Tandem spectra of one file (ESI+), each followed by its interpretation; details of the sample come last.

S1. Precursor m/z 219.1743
{93.070;5(C7H9+) 107.086;6(C8H11+) 119.086;5(C9H11+) 121.101;6(C9H13+ loss of C6H10O) 135.117;7(C10H15+ loss of C5H8O) 141.001;4 159.117;4(C12H15+ loss of C3H8O) 163.076;4 203.143;26(C14H19O+ loss of CH4) 219.174;100(precursor)}
What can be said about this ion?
Composition C15H23O+; not identified further. Estimated probability 1.00. RT = 806 s

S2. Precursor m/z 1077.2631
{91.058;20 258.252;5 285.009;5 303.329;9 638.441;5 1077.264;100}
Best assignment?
No annotation. RT = 807 s

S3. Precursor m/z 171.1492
{55.055;10(C4H7+) 72.045;84(C3H6NO+ loss of C6H13N) 83.086;26(C6H11+ loss of C3H8N2O) 89.071;100(C3H9N2O+ loss of C6H10) 171.149;89(precursor)}
Which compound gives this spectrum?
Ion C9H19N2O+, likely [M+H]+ of C9H18N2O; structure open. Estimated probability 0.91. RT = 808 s.
Candidates for C9H18N2O [M+H]+, with the chance of each: 28% 3-Cyclohexyl-1,1-dimethylurea, CN(C)C(=O)NC1CCCCC1 | 72% something else

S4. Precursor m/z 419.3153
{57.071;47(C4H9+) 71.086;100(C5H11+) 85.102;46(C6H13+) 89.060;9 149.023;85(C8H5O3+) 216.897;5 383.923;5 390.881;5 400.664;5}
What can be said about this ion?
Best formula C26H42O4 as [M+H]+; not identified further. RT = 808 s

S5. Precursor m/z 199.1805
{55.055;3 69.070;2 72.045;6(C3H6NO+) 74.097;100(C4H12N+) 83.086;7(C6H11+) 100.076;32(C5H10NO+ loss of C6H13N) 199.181;25(precursor)}
What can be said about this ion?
Ion C11H23N2O+, likely [M+H]+ of C11H22N2O; structure open. Class: Organic carbonic acids and derivatives. Estimated probability 0.96. RT = 810 s.
Candidates for C11H22N2O [M+H]+, with the chance of each: 20% 3-cyclohexyl-1,1-diethylurea, CCN(CC)C(=O)NC1CCCCC1 | 80% something else

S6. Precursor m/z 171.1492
{55.055;10(C4H7+) 72.045;87(C3H6NO+ loss of C6H13N) 83.086;24(C6H11+ loss of C3H8N2O) 89.071;100(C3H9N2O+ loss of C6H10) 171.149;85(precursor)}
Best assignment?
Ion C9H19N2O+, likely [M+H]+ of C9H18N2O; structure open. Estimated probability 0.91. RT = 813 s.
Candidates for C9H18N2O [M+H]+, with the chance of each: 28% 3-Cyclohexyl-1,1-dimethylurea, CN(C)C(=O)NC1CCCCC1 | 72% something else

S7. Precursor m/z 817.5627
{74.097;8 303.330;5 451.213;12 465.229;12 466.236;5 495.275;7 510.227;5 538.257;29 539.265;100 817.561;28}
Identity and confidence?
No annotation. RT = 814 s

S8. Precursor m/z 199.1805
{69.070;3 72.045;7(C3H6NO+) 74.097;100(C4H12N+) 83.086;7(C6H11+) 100.076;29(C5H10NO+ loss of C6H13N) 117.103;2 199.181;26(precursor)}
Annotation?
Ion C11H23N2O+, likely [M+H]+ of C11H22N2O; structure open. Class: Organic carbonic acids and derivatives. Estimated probability 0.96. RT = 815 s.
Candidates for C11H22N2O [M+H]+, with the chance of each: 20% 3-cyclohexyl-1,1-diethylurea, CCN(CC)C(=O)NC1CCCCC1 | 80% something else

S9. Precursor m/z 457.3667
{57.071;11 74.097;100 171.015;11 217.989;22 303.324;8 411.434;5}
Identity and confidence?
Unassigned. RT = 817 s

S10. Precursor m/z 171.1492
{55.055;7(C4H7+) 72.045;85(C3H6NO+ loss of C6H13N) 83.086;25(C6H11+ loss of C3H8N2O) 89.071;100(C3H9N2O+ loss of C6H10) 171.149;89(precursor)}
What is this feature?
Ion C9H19N2O+, likely [M+H]+ of C9H18N2O; structure open. Estimated probability 0.91. RT = 819 s.
Candidates for C9H18N2O [M+H]+, with the chance of each: 28% 3-Cyclohexyl-1,1-dimethylurea, CN(C)C(=O)NC1CCCCC1 | 72% something else

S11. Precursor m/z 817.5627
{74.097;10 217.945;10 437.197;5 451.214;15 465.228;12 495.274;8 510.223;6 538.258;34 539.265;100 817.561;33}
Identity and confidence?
Unknown. RT = 819 s

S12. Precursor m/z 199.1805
{55.055;2 69.070;2 72.045;7(C3H6NO+) 74.097;100(C4H12N+) 83.086;8(C6H11+) 100.076;29(C5H10NO+ loss of C6H13N) 199.181;29(precursor)}
Best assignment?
Ion C11H23N2O+, likely [M+H]+ of C11H22N2O; structure open. Class: Organic carbonic acids and derivatives. Estimated probability 0.96. RT = 821 s.
Candidates for C11H22N2O [M+H]+, with the chance of each: 20% 3-cyclohexyl-1,1-diethylurea, CCN(CC)C(=O)NC1CCCCC1 | 80% something else

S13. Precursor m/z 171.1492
{55.055;9(C4H7+) 72.045;87(C3H6NO+ loss of C6H13N) 83.086;26(C6H11+ loss of C3H8N2O) 89.071;100(C3H9N2O+ loss of C6H10) 171.149;86(precursor)}
Identity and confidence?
Ion C9H19N2O+, likely [M+H]+ of C9H18N2O; structure open. Estimated probability 0.91. RT = 825 s.
Candidates for C9H18N2O [M+H]+, with the chance of each: 28% 3-Cyclohexyl-1,1-dimethylurea, CN(C)C(=O)NC1CCCCC1 | 72% something else

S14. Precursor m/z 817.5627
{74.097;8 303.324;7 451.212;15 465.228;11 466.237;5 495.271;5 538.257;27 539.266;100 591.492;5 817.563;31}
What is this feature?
Unassigned. RT = 825 s

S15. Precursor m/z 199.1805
{55.055;2 72.045;7(C3H6NO+) 74.097;100(C4H12N+) 83.086;7(C6H11+) 100.076;29(C5H10NO+ loss of C6H13N) 117.102;2 199.180;24(precursor)}
Identity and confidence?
Ion C11H23N2O+, likely [M+H]+ of C11H22N2O; structure open. Class: Organic carbonic acids and derivatives. Estimated probability 0.96. RT = 827 s.
Candidates for C11H22N2O [M+H]+, with the chance of each: 20% 3-cyclohexyl-1,1-diethylurea, CCN(CC)C(=O)NC1CCCCC1 | 80% something else

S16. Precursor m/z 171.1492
{55.055;9(C4H7+) 72.045;87(C3H6NO+ loss of C6H13N) 83.086;27(C6H11+ loss of C3H8N2O) 89.071;100(C3H9N2O+ loss of C6H10) 171.149;89(precursor)}
Best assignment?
Ion C9H19N2O+, likely [M+H]+ of C9H18N2O; structure open. Estimated probability 0.91. RT = 831 s.
Candidates for C9H18N2O [M+H]+, with the chance of each: 28% 3-Cyclohexyl-1,1-dimethylurea, CN(C)C(=O)NC1CCCCC1 | 72% something else

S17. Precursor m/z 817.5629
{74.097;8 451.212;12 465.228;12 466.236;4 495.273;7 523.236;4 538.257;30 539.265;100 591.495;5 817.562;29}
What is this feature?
No confident match or formula. RT = 831 s

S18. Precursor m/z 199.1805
{55.055;3 69.071;3 72.045;6(C3H6NO+) 74.097;100(C4H12N+) 83.086;6(C6H11+) 100.076;33(C5H10NO+ loss of C6H13N) 117.103;3 199.181;28(precursor)}
What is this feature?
Ion C11H23N2O+, likely [M+H]+ of C11H22N2O; structure open. Class: Organic carbonic acids and derivatives. Estimated probability 0.96. RT = 832 s.
Candidates for C11H22N2O [M+H]+, with the chance of each: 20% 3-cyclohexyl-1,1-diethylurea, CCN(CC)C(=O)NC1CCCCC1 | 80% something else

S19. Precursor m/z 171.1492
{55.055;9(C4H7+) 72.045;95(C3H6NO+ loss of C6H13N) 83.086;24(C6H11+ loss of C3H8N2O) 89.071;100(C3H9N2O+ loss of C6H10) 171.149;89(precursor)}
Which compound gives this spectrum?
Ion C9H19N2O+, likely [M+H]+ of C9H18N2O; structure open. Estimated probability 0.91. RT = 836 s.
Candidates for C9H18N2O [M+H]+, with the chance of each: 28% 3-Cyclohexyl-1,1-dimethylurea, CN(C)C(=O)NC1CCCCC1 | 72% something else

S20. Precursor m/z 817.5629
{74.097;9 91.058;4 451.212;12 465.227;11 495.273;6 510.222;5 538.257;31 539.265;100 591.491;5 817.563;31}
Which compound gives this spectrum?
Not annotated. RT = 836 s

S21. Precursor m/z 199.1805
{55.055;3 72.045;6(C3H6NO+) 74.097;100(C4H12N+) 83.086;6(C6H11+) 100.076;33(C5H10NO+ loss of C6H13N) 199.181;24(precursor)}
What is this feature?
Ion C11H23N2O+, likely [M+H]+ of C11H22N2O; structure open. Class: Organic carbonic acids and derivatives. Estimated probability 0.96. RT = 838 s.
Candidates for C11H22N2O [M+H]+, with the chance of each: 20% 3-cyclohexyl-1,1-diethylurea, CCN(CC)C(=O)NC1CCCCC1 | 80% something else

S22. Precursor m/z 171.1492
{55.055;11(C4H7+) 72.045;94(C3H6NO+ loss of C6H13N) 83.086;28(C6H11+ loss of C3H8N2O) 89.071;100(C3H9N2O+ loss of C6H10) 171.149;93(precursor)}
Best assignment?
Ion C9H19N2O+, likely [M+H]+ of C9H18N2O; structure open. Estimated probability 0.91. RT = 841 s.
Candidates for C9H18N2O [M+H]+, with the chance of each: 28% 3-Cyclohexyl-1,1-dimethylurea, CN(C)C(=O)NC1CCCCC1 | 72% something else

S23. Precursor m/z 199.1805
{55.055;3 69.071;2 72.045;6(C3H6NO+) 74.097;100(C4H12N+) 83.086;7(C6H11+) 100.076;31(C5H10NO+ loss of C6H13N) 199.181;26(precursor)}
Identity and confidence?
Ion C11H23N2O+, likely [M+H]+ of C11H22N2O; structure open. Class: Organic carbonic acids and derivatives. Estimated probability 0.96. RT = 844 s.
Candidates for C11H22N2O [M+H]+, with the chance of each: 20% 3-cyclohexyl-1,1-diethylurea, CCN(CC)C(=O)NC1CCCCC1 | 80% something else

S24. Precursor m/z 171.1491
{55.055;8(C4H7+) 72.045;86(C3H6NO+ loss of C6H13N) 83.086;26(C6H11+ loss of C3H8N2O) 89.071;100(C3H9N2O+ loss of C6H10) 171.149;84(precursor)}
Annotation?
Ion C9H19N2O+, likely [M+H]+ of C9H18N2O; structure open. Estimated probability 0.91. RT = 847 s.
Candidates for C9H18N2O [M+H]+, with the chance of each: 28% 3-Cyclohexyl-1,1-dimethylurea, CN(C)C(=O)NC1CCCCC1 | 72% something else

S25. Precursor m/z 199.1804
{55.055;2 72.045;6(C3H6NO+) 74.097;100(C4H12N+) 83.086;6(C6H11+) 100.076;31(C5H10NO+ loss of C6H13N) 117.103;4 199.181;22(precursor)}
Which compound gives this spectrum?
Ion C11H23N2O+, likely [M+H]+ of C11H22N2O; structure open. Class: Organic carbonic acids and derivatives. Estimated probability 0.96. RT = 850 s.
Candidates for C11H22N2O [M+H]+, with the chance of each: 20% 3-cyclohexyl-1,1-diethylurea, CCN(CC)C(=O)NC1CCCCC1 | 80% something else

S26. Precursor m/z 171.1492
{55.055;9(C4H7+) 72.045;90(C3H6NO+ loss of C6H13N) 83.086;24(C6H11+ loss of C3H8N2O) 89.071;100(C3H9N2O+ loss of C6H10) 171.149;94(precursor)}
Identity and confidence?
Ion C9H19N2O+, likely [M+H]+ of C9H18N2O; structure open. Estimated probability 0.91. RT = 852 s.
Candidates for C9H18N2O [M+H]+, with the chance of each: 28% 3-Cyclohexyl-1,1-dimethylurea, CN(C)C(=O)NC1CCCCC1 | 72% something else

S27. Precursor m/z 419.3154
{57.071;60(C4H9+) 71.086;100(C5H11+) 85.102;41(C6H13+) 149.023;81(C8H5O3+) 187.982;5 191.160;5 329.676;5}
Annotation?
Formula C26H42O4 ([M+H]+), rings plus double bonds: 6. No structure assigned. RT = 854 s

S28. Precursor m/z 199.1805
{69.071;2 72.045;6(C3H6NO+) 74.097;100(C4H12N+) 83.086;8(C6H11+) 100.076;32(C5H10NO+ loss of C6H13N) 199.180;25(precursor)}
Annotation?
Ion C11H23N2O+, likely [M+H]+ of C11H22N2O; structure open. Estimated probability 0.96. RT = 856 s.
Candidates for C11H22N2O [M+H]+, with the chance of each: 20% 3-cyclohexyl-1,1-diethylurea, CCN(CC)C(=O)NC1CCCCC1 | 80% something else

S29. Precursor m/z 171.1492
{55.055;6(C4H7+) 72.045;86(C3H6NO+ loss of C6H13N) 83.086;22(C6H11+ loss of C3H8N2O) 89.071;100(C3H9N2O+ loss of C6H10) 171.149;84(precursor)}
Annotation?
Ion C9H19N2O+, likely [M+H]+ of C9H18N2O; structure open. Estimated probability 0.91. RT = 858 s.
Candidates for C9H18N2O [M+H]+, with the chance of each: 28% 3-Cyclohexyl-1,1-dimethylurea, CN(C)C(=O)NC1CCCCC1 | 72% something else

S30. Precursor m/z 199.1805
{55.055;3 72.045;7(C3H6NO+) 74.097;100(C4H12N+) 83.086;7(C6H11+) 100.076;30(C5H10NO+ loss of C6H13N) 199.181;24(precursor)}
Annotation?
Ion C11H23N2O+, likely [M+H]+ of C11H22N2O; structure open. Class: Organic carbonic acids and derivatives. Estimated probability 0.96. RT = 861 s.
Candidates for C11H22N2O [M+H]+, with the chance of each: 20% 3-cyclohexyl-1,1-diethylurea, CCN(CC)C(=O)NC1CCCCC1 | 80% something else

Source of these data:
Sample origin: Stanieria cyanosphaera SAG 33.87
Acquired on: Q Exactive HF
Method: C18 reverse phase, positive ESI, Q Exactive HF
Material: culture supernatant (SPE)
Extract: solid-phase extraction of supernatant
Dataset: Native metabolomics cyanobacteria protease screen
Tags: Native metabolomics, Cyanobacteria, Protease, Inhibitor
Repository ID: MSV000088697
